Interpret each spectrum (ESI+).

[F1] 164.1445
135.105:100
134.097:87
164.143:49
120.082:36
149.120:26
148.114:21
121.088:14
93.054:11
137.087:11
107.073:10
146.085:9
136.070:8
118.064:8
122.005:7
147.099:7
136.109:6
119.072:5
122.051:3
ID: Likely formula C11H17N ([M+H]+, ion C11H18N+). Likely class: Pyridines and derivatives. Estimated probability 0.97. tR 733 s.

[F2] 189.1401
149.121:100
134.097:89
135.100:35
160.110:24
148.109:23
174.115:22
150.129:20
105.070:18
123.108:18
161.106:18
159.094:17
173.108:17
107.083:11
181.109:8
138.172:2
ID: Composition C12H17N2+; not identified further. Estimated probability 0.99. tR 778 s.

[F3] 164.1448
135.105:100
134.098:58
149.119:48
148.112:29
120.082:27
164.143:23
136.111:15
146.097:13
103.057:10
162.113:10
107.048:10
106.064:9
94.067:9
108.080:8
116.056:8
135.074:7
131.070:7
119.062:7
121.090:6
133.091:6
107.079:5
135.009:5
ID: Likely formula C11H17N ([M+H]+, ion C11H18N+). Likely class: Pyridines and derivatives. Estimated probability 0.96. tR 700 s.

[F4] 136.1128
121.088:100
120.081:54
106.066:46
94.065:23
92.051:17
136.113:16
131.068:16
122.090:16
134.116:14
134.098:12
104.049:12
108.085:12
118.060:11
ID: Composition C9H14N+; not identified further. Likely class: Pyridines and derivatives. Estimated probability 1.00. tR 517 s.

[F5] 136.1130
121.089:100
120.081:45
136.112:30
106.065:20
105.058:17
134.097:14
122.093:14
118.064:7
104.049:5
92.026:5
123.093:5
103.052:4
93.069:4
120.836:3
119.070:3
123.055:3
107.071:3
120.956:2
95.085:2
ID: Composition C9H14N+; not identified further. Likely class: Pyridines and derivatives. Estimated probability 1.00. tR 781 s.

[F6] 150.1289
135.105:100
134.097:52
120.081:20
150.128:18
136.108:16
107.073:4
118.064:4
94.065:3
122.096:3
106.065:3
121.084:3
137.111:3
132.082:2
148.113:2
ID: Composition C10H16N+; not identified further. Likely class: Pyridines and derivatives. Estimated probability 1.00. tR 461 s.

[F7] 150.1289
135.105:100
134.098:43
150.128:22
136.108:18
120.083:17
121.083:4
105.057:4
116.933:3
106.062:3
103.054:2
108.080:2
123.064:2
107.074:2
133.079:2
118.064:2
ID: Composition C10H16N+; not identified further. Likely class: Pyridines and derivatives. Estimated probability 1.00. tR 427 s.

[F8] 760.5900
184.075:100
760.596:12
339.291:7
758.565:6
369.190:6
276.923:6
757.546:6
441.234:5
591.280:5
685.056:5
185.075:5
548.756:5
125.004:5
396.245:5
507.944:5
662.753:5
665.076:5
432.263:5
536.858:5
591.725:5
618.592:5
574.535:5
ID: [M+H]+ of PC 34:1, C42H82NO8P. Estimated probability 1.00. tR 463 s.

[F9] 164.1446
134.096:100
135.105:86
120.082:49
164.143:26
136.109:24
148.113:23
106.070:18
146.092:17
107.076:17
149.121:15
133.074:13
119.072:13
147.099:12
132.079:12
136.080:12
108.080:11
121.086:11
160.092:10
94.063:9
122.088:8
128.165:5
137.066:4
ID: Likely formula C11H17N ([M+H]+, ion C11H18N+). Estimated probability 0.93. tR 764 s.

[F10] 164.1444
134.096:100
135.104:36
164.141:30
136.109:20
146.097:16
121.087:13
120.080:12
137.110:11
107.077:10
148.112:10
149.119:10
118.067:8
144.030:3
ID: Likely formula C11H17N ([M+H]+, ion C11H18N+). Estimated probability 0.97. tR 569 s.

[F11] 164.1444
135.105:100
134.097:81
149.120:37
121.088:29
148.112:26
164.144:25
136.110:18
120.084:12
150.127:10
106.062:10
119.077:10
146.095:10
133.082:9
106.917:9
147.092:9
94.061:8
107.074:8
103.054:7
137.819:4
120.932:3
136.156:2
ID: Likely formula C11H17N ([M+H]+, ion C11H18N+). Likely class: Pyridines and derivatives. Estimated probability 0.98. tR 730 s.

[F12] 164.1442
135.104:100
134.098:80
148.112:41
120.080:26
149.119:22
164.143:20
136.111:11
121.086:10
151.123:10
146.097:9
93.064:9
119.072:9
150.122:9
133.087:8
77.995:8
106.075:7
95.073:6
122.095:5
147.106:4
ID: Likely formula C11H17N ([M+H]+, ion C11H18N+). Estimated probability 0.96. tR 668 s.

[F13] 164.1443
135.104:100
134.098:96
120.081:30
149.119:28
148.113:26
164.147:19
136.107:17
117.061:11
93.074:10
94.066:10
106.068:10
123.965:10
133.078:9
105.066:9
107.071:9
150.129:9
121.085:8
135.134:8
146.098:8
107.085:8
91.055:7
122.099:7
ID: Likely formula C11H17N ([M+H]+, ion C11H18N+). Likely class: Pyridines and derivatives. Estimated probability 0.96. tR 732 s.

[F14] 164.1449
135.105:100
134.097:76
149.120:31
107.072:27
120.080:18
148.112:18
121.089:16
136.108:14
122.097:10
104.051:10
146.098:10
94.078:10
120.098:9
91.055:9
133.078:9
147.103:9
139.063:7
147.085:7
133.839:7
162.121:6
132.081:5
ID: Likely formula C11H17N ([M+H]+, ion C11H18N+). Estimated probability 0.94. tR 698 s.

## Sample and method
Organism: Homo sapiens
Acquired on: maXis
Sample: extract: ethyl acetate then methanol; clinical group: cystic fibrosis; method: maXis qTOF, positive mode; material: sputum
Dataset: 4y longitudinal
